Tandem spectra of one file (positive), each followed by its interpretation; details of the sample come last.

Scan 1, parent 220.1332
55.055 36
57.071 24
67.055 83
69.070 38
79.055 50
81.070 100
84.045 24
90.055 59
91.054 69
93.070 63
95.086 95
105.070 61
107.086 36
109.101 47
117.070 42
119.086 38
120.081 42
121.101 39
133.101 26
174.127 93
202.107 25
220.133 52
Best ion formula, uncertain: C13H18NO2+. (p = 0.85). Retention 8 s.
Fragment ions: 220.133 precursor; 174.127 C12H16N+ (CH2O2 lost); 133.101 C10H13+ (C3H5NO2 lost); 121.101 C9H13+ (C4H5NO2 lost); 120.081 C8H10N+ (C5H8O2 lost); 119.086 C9H11+ (C4H7NO2 lost); 117.070 C9H9+ (C4H9NO2 lost); 109.101 C8H13+ (C5H5NO2 lost); 107.086 C8H11+ (C5H7NO2 lost); 105.070 C8H9+ (C5H9NO2 lost); 95.086 C7H11+ (C6H7NO2 lost); 93.070 C7H9+ (C6H9NO2 lost); 91.054 C7H7+ (C6H11NO2 lost); 90.055 C3H8NO2+ (C10H10 lost); 84.045 C4H6NO+ (C9H12O lost); 81.070 C6H9+ (C7H9NO2 lost); 79.055 C6H7+ (C7H11NO2 lost); 69.070 C5H9+ (C8H9NO2 lost); 67.055 C5H7+ (C8H11NO2 lost); 57.071 C4H9+ (C9H9NO2 lost); 55.055 C4H7+ (C9H11NO2 lost)

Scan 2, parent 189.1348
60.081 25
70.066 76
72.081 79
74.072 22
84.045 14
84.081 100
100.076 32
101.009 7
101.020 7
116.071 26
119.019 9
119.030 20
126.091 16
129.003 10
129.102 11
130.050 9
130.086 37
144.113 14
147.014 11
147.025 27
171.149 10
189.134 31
Composition C7H17N4O2+; not identified further. (p = 0.99). Retention 19 s.
Fragment ions: 189.134 precursor; 144.113 C6H14N3O+ (CH3NO lost); 130.086 C6H12NO2+ (CH5N3 lost); 129.102 C6H13N2O+ (CH4N2O lost); 116.071 C5H10NO2+ (C2H7N3 lost); 100.076 C5H10NO+ (C2H7N3O lost); 84.081 C5H10N+ (C2H7N3O2 lost); 84.045 C4H6NO+ (C3H11N3O lost); 72.081 C4H10N+ (C3H7N3O2 lost); 70.066 C4H8N+ (C3H9N3O2 lost); 60.081 C3H10N+ (C4H7N3O2 lost)

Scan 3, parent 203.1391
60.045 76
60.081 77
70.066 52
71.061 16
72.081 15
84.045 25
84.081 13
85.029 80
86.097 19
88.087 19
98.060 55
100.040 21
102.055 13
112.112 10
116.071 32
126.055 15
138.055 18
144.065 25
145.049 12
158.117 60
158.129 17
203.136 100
Unknown. Retention 26 s.

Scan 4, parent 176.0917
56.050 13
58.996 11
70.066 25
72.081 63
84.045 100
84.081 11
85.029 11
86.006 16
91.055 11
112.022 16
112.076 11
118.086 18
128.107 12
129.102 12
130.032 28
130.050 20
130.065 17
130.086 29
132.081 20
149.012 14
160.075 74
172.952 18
Likely formula C7H13NO4 ([M+H]+, ion C7H14NO4+). Likely class: Carboxylic acids and derivatives. (p = 0.94). Retention 30 s.
Fragment ions: 130.086 C6H12NO2+ (CH2O2 lost); 130.050 C5H8NO3+ (C2H6O lost); 118.086 C5H12NO2+ (C2H2O2 lost); 112.076 C6H10NO+ (CH2O2 + H2O lost); 85.029 C4H5O2+ (C3H9NO2 lost); 84.081 C5H10N+ (C2H4O4 lost); 84.045 C4H6NO+ (C3H8O3 lost); 72.081 C4H10N+ (C3H4O4 lost); 70.066 C4H8N+ (C3H6O4 lost); 56.050 C3H6N+ (C4H8O4 lost)
Candidates for C7H13NO4 [M+H]+, with the chance of each: Poly(gamma-ethyl L-glutamate), CCOC(=O)CCC(N)C(=O)O, p=13%; not listed, p=87%

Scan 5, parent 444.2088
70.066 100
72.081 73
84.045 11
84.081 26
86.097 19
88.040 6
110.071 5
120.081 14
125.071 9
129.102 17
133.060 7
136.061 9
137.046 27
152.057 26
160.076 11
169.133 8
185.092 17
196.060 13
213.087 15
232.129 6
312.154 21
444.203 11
Likely formula C18H29N5O8 ([M+H]+, ion C18H30N5O8+). Likely class: Polypeptides. (p = 0.92). Retention 32 s.
Fragment ions: 232.129 C9H18N3O4+; 213.087 C9H13N2O4+; 196.060 C9H10NO4+; 169.133 C9H17N2O+; 160.076 C10H10NO+; 137.046 C5H5N4O+; 133.060 C4H9N2O3+; 129.102 C6H13N2O+; 125.071 C6H9N2O+; 120.081 C8H10N+; 110.071 C5H8N3+; 88.040 C3H6NO2+; 86.097 C5H12N+; 84.081 C5H10N+; 84.045 C4H6NO+; 72.081 C4H10N+; 70.066 C4H8N+
Candidates for C18H29N5O8 [M+H]+, with the chance of each: CC(C)C(NC(=O)C1CCCN1C(=O)C(N)CC(=O)O)C(=O)NC(CC(N)=O)C(=O)O (in silico), p=18%; not listed, p=82%

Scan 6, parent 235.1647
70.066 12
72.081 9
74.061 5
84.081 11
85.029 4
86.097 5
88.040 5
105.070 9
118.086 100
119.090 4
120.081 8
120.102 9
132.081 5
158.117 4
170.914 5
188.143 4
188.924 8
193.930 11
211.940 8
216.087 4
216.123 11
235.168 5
Composition C10H23N2O4+; not identified further. This ion alone may not settle the call. (p = 0.93). Retention 36 s.
Fragment ions: 235.168 precursor; 132.081 C9H10N+ (CH13NO4 lost); 120.102 C5H14NO2+ (C5H9NO2 lost); 120.081 C8H10N+ (C2H13NO4 lost); 118.086 C5H12NO2+ (C5H11NO2 lost); 105.070 C8H9+ (C2H14N2O4 lost); 88.040 C3H6NO2+ (C7H17NO2 lost); 86.097 C5H12N+ (C5H11NO4 lost); 85.029 C4H5O2+ (C6H18N2O2 lost); 84.081 C5H10N+ (C5H13NO4 lost); 74.061 C3H8NO+ (C7H15NO3 lost); 72.081 C4H10N+ (C6H13NO4 lost); 70.066 C4H8N+ (C6H15NO4 lost)

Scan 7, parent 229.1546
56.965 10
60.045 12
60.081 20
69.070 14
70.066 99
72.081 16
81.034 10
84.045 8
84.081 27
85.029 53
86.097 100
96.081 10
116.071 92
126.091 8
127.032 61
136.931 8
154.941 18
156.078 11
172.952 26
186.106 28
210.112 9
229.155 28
Likely formula C11H20N2O3 ([M+H]+, ion C11H21N2O3+). Likely class: Carboxylic acids and derivatives. (p = 0.90). Retention 45 s.
Fragment ions: 229.155 precursor; 126.091 C7H12NO+ (C4H9NO2 lost); 116.071 C5H10NO2+ (C6H11NO lost); 96.081 C6H10N+ (C5H11NO3 lost); 86.097 C5H12N+ (C6H9NO3 lost); 85.029 C4H5O2+ (C7H16N2O lost); 84.081 C5H10N+ (C6H11NO3 lost); 84.045 C4H6NO+ (C7H15NO2 lost); 81.034 C5H5O+ (C6H16N2O2 lost); 72.081 C4H10N+ (C7H11NO3 lost); 70.066 C4H8N+ (C7H13NO3 lost); 69.070 C5H9+ (C6H12N2O3 lost); 60.081 C3H10N+ (C8H11NO3 lost); 60.045 C2H6NO+ (C9H15NO2 lost)
Candidates for C11H20N2O3 [M+H]+, with the chance of each: H-Ile-Pro-OH, CCC(C)C(N)C(=O)N1CCCC1C(=O)O, p=14%; Leucylproline, CC(C)CC(N)C(=O)N1CCCC1C(=O)O, p=9%; not listed, p=77%

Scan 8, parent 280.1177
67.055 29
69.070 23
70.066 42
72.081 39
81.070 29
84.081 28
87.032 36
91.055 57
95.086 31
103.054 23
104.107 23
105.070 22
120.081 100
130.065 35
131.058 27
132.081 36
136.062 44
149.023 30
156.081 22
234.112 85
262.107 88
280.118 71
Composition C14H18NO5+; not identified further. (p = 0.96). Retention 46 s.
Fragment ions: 280.118 precursor; 234.112 C13H16NO3+ (CH2O2 lost); 156.081 C11H10N+ (C3H8O5 lost); 149.023 C8H5O3+ (C6H13NO2 lost); 136.062 C4H10NO4+ (C10H8O lost); 132.081 C9H10N+ (C5H8O5 lost); 130.065 C9H8N+ (C5H10O5 lost); 120.081 C8H10N+ (C6H8O5 lost); 105.070 C8H9+ (C6H9NO5 lost); 103.054 C8H7+ (C6H11NO5 lost); 95.086 C7H11+ (C7H7NO5 lost); 91.055 C7H7+ (C7H11NO5 lost); 84.081 C5H10N+ (C9H8O5 lost); 81.070 C6H9+ (C8H9NO5 lost); 72.081 C4H10N+; 70.066 C4H8N+; 69.070 C5H9+; 67.055 C5H7+

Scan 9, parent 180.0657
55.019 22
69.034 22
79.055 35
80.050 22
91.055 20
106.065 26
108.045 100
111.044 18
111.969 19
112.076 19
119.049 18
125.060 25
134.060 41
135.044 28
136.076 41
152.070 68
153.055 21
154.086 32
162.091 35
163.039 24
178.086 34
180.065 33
Composition C9H10NO3+; not identified further. (p = 1.00). Retention 74 s.
Fragment ions: 180.065 precursor; 163.039 C9H7O3+ (NH3 lost); 153.055 C8H9O3+ (HCN lost); 152.070 C8H10NO2+ (CO lost); 136.076 C8H10NO+ (CO2 lost); 135.044 C8H7O2+ (CH3NO lost); 134.060 C8H8NO+ (CH2O2 lost); 125.060 C7H9O2+ (C2HNO lost); 119.049 C8H7O+ (CH3NO2 lost); 111.044 C6H7O2+ (C3H3NO lost); 108.045 C6H6NO+ (C3H4O2 lost); 106.065 C7H8N+ (C2H2O3 lost); 91.055 C7H7+ (C2H3NO3 lost); 80.050 C5H6N+ (C4H4O3 lost); 79.055 C6H7+ (C3H3NO3 lost); 69.034 C4H5O+ (C5H5NO2 lost); 55.019 C3H3O+ (C6H7NO2 lost)
Candidates, with the chance of each: dopa, NC(Cc1ccc(O)c(O)c1)C(=O)O as [M+H-H2O]+, p=30%; CC1C(=O)OCc2ccc(C=O)n21 as [M+H]+, p=3%; not listed, p=67%

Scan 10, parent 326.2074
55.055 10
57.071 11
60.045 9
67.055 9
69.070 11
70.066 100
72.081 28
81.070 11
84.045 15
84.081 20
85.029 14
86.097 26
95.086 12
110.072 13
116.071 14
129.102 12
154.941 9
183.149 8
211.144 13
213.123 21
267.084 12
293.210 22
Likely formula C16H27N3O4 ([M+H]+, ion C16H28N3O4+). (p = 0.99). Retention 92 s.
Fragment ions: 211.144 C11H19N2O2+ (C5H9NO2 lost); 183.149 C10H19N2O+ (C6H9NO3 lost); 129.102 C6H13N2O+ (C10H15NO3 lost); 116.071 C5H10NO2+; 110.072 C5H8N3+; 95.086 C7H11+; 86.097 C5H12N+; 85.029 C4H5O2+; 84.081 C5H10N+; 84.045 C4H6NO+; 81.070 C6H9+; 72.081 C4H10N+; 70.066 C4H8N+; 69.070 C5H9+; 67.055 C5H7+; 60.045 C2H6NO+; 57.071 C4H9+; 55.055 C4H7+
Candidates for C16H27N3O4 [M+H]+, with the chance of each: Ile-Pro-Pro, CCC(C)C(N)C(=O)N1CCCC1C(=O)N1CCCC1C(=O)O, p=21%; Leu-Pro-Pro, CC(C)CC(N)C(=O)N1CCCC1C(=O)N1CCCC1C(=O)O, p=20%; not listed, p=59%

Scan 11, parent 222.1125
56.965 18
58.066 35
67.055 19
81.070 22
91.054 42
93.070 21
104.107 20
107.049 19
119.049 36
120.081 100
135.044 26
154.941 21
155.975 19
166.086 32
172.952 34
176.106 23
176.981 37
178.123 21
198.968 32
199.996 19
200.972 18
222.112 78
Composition C12H16NO3+; not identified further. (p = 0.98). Retention 98 s.
Fragment ions: 222.112 precursor; 178.123 C11H16NO+ (CO2 lost); 176.106 C11H14NO+ (CH2O2 lost); 166.086 C9H12NO2+ (C3H4O lost); 135.044 C8H7O2+ (C4H9NO lost); 120.081 C8H10N+ (C4H6O3 lost); 119.049 C8H7O+ (C4H9NO2 lost); 107.049 C7H7O+ (C5H9NO2 lost); 93.070 C7H9+ (C5H7NO3 lost); 91.054 C7H7+ (C5H9NO3 lost); 81.070 C6H9+ (C6H7NO3 lost); 67.055 C5H7+ (C7H9NO3 lost); 58.066 C3H8N+ (C9H8O3 lost)
Candidates for C12H15NO3 [M+H]+, with the chance of each: 3-phenyl-2-(propanoylamino)propanoic acid, CCC(=O)NC(Cc1ccccc1)C(=O)O, p=10%; not listed, p=90%

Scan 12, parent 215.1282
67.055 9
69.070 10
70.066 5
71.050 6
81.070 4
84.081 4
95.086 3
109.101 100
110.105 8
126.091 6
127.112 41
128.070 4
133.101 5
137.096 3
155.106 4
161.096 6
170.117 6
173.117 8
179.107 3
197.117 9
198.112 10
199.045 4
Likely formula C11H18O4 ([M+H]+, ion C11H19O4+). (p = 0.95). Retention 146 s.
Fragment ions: 197.117 C11H17O3+ (H2O lost); 173.117 C9H17O3+ (C2H2O lost); 161.096 C11H13O+ (3 H2O lost); 155.106 C9H15O2+ (C2H4O2 lost); 133.101 C10H13+ (CH6O4 lost); 127.112 C8H15O+ (C3H4O3 lost); 109.101 C8H13+ (C3H6O4 lost); 71.050 C4H7O+ (C7H12O3 lost); 69.070 C5H9+ (C6H10O4 lost); 67.055 C5H7+ (C6H12O4 lost)

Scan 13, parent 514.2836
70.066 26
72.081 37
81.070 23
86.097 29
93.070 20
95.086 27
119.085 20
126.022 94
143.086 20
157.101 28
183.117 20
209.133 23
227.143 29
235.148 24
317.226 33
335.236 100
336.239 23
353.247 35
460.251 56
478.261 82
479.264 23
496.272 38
Likely formula C26H43NO7S ([M+H]+, ion C26H44NO7S+). Likely class: Steroids and steroid derivatives. (p = 0.90). Retention 151 s.
Fragment ions: 496.272 C26H42NO6S+ (H2O lost); 478.261 C26H40NO5S+ (2 H2O lost); 460.251 C26H38NO4S+ (3 H2O lost); 353.247 C24H33O2+ (C2H11NO5S lost); 335.236 C24H31O+ (C2H13NO6S lost); 317.226 C24H29+ (C2H15NO7S lost); 235.148 C18H19+; 227.143 C16H19O+; 209.133 C16H17+; 183.117 C14H15+; 157.101 C12H13+; 143.086 C11H11+; 126.022 C2H8NO3S+; 119.085 C9H11+; 95.086 C7H11+; 93.070 C7H9+; 86.097 C5H12N+; 81.070 C6H9+; 72.081 C4H10N+; 70.066 C4H8N+
Candidates for C26H43NO7S [M+H]+, with the chance of each: 7-oxo-taurodeoxycholate, CC(CCC(=O)NCCS(=O)(=O)O)C1CCC2C3C(=O)CC4CC(O)CCC4(C)C3CC(O)C12C, p=7%; CC(CCC(=O)NCCS(=O)(=O)O)C1CCC2C3C(=O)C(O)C4CC(O)CCC4(C)C3CCC12C (in silico), p=6%; not listed, p=87%

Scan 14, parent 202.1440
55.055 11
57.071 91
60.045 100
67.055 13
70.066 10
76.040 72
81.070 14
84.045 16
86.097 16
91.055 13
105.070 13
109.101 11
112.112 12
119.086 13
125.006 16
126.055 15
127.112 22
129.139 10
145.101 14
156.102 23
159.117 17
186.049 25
Likely formula C10H19NO3 ([M+H]+, ion C10H20NO3+). (p = 0.96). Retention 156 s.
Fragment ions: 156.102 C8H14NO2+ (C2H6O lost); 127.112 C8H15O+ (C2H5NO2 lost); 119.086 C9H11+ (CH9NO3 lost); 112.112 C7H14N+ (C3H6O3 lost); 109.101 C8H13+ (C2H7NO3 lost); 105.070 C8H9+ (C2H11NO3 lost); 91.055 C7H7+ (C3H13NO3 lost); 86.097 C5H12N+ (C5H8O3 lost); 84.045 C4H6NO+ (C6H14O2 lost); 81.070 C6H9+ (C4H11NO3 lost); 76.040 C2H6NO2+ (C8H14O lost); 70.066 C4H8N+ (C6H12O3 lost); 67.055 C5H7+ (C5H13NO3 lost); 60.045 C2H6NO+ (C8H14O2 lost); 57.071 C4H9+ (C6H11NO3 lost); 55.055 C4H7+ (C6H13NO3 lost)
Candidates for C10H19NO3 [M+H]+, with the chance of each: Capryloylglycine, CCCCCCCC(=O)NCC(=O)O, p=30%; not listed, p=70%

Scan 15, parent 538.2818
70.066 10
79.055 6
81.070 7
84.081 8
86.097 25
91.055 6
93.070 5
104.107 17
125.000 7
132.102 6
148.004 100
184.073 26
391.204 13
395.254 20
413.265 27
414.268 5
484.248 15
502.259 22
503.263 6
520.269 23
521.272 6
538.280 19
Tentative: Taurocholic acid (C26H45NO7S, [M+Na]+), CC(CCC(=O)NCCS(=O)(=O)O)C1CCC2C3C(O)CC4CC(O)CCC4(C)C3CC(O)C12C, or a close isomer. Belongs to Lipids and lipid-like molecules > Steroids and steroid derivatives. Retention 158 s.
Fragment ions: 538.280 precursor; 520.269 C26H43NNaO6S+ (H2O lost); 413.265 C24H38NaO4+ (C2H7NO3S lost)

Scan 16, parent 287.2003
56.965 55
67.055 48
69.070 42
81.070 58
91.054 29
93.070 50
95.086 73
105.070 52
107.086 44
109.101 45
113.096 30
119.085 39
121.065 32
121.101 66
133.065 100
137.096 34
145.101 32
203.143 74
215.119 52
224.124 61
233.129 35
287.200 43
Composition C19H27O2+; not identified further. (p = 0.99). Retention 158 s.
Fragment ions: 287.200 precursor; 203.143 C14H19O+ (C5H8O lost); 145.101 C11H13+ (C8H14O2 lost); 137.096 C9H13O+ (C10H14O lost); 133.065 C9H9O+ (C10H18O lost); 121.101 C9H13+ (C10H14O2 lost); 121.065 C8H9O+ (C11H18O lost); 119.085 C9H11+ (C10H16O2 lost); 113.096 C7H13O+ (C12H14O lost); 109.101 C8H13+ (C11H14O2 lost); 107.086 C8H11+ (C11H16O2 lost); 105.070 C8H9+ (C11H18O2 lost); 95.086 C7H11+ (C12H16O2 lost); 93.070 C7H9+ (C12H18O2 lost); 91.054 C7H7+ (C12H20O2 lost); 81.070 C6H9+; 69.070 C5H9+; 67.055 C5H7+

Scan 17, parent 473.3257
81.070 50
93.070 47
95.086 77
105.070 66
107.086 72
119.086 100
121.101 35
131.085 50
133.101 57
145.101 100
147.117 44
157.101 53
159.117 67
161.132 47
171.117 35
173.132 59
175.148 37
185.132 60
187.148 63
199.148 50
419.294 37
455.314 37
Composition C29H45O5+; not identified further. (p = 1.00). Retention 162 s.
Fragment ions: 455.314 C29H43O4+ (H2O lost); 419.294 C29H39O2+ (3 H2O lost); 199.148 C15H19+; 187.148 C14H19+; 185.132 C14H17+; 175.148 C13H19+; 173.132 C13H17+; 171.117 C13H15+; 161.132 C12H17+; 159.117 C12H15+; 157.101 C12H13+; 147.117 C11H15+; 145.101 C11H13+; 133.101 C10H13+; 131.085 C10H11+; 121.101 C9H13+; 119.086 C9H11+; 107.086 C8H11+; 105.070 C8H9+; 95.086 C7H11+; 93.070 C7H9+; 81.070 C6H9+

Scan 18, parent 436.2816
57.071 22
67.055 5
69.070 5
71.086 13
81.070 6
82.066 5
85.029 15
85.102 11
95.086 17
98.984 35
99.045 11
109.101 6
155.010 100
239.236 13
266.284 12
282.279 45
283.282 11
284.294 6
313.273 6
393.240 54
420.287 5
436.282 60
Composition C21H43NO6P+; not identified further. Likely class: Glycerophospholipids. (p = 0.95). Retention 176 s.
Fragment ions: 436.282 precursor; 393.240 C19H38O6P+ (C2H5N lost); 313.273 C19H37O3+ (C2H6NO3P lost); 282.279 C18H36NO+ (C3H7O5P lost); 266.284 C18H36N+ (C3H7O6P lost); 239.236 C16H31O+ (C5H12NO5P lost); 155.010 C3H8O5P+; 109.101 C8H13+; 99.045 C5H7O2+; 98.984 H4O4P+; 95.086 C7H11+; 85.102 C6H13+; 85.029 C4H5O2+; 82.066 C5H8N+; 81.070 C6H9+; 71.086 C5H11+; 69.070 C5H9+; 67.055 C5H7+; 57.071 C4H9+

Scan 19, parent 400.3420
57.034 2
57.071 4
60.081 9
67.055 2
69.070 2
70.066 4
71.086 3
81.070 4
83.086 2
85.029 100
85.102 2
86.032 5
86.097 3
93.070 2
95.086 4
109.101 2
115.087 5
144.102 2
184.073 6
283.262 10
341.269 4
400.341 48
Level 3: CAR 16:0 | C23H45NO4 | [M+H]+. Branching and the place of the chain on the backbone are not determined. Retention 177 s.
Fragment ions: 400.341 precursor; 283.262 C18H35O2+ (C5H11NO2 lost); 95.086 C7H11+; 85.029 C4H5O2+; 70.066 C4H8N+; 60.081 C3H10N+; 57.071 C4H9+

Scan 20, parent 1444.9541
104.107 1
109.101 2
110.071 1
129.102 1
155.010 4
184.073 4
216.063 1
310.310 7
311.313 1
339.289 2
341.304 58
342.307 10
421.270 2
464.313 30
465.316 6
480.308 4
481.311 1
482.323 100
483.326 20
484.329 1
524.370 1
Unassigned. Retention 183 s.

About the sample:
Sample origin: Mus musculus
Acquired on: Q Exactive Plus
Time: 17 days after infection
Health: acute Chagas disease
Strain: C3H/HeJ
Treatment: infected, vehicle (water)
Material: liver
Method: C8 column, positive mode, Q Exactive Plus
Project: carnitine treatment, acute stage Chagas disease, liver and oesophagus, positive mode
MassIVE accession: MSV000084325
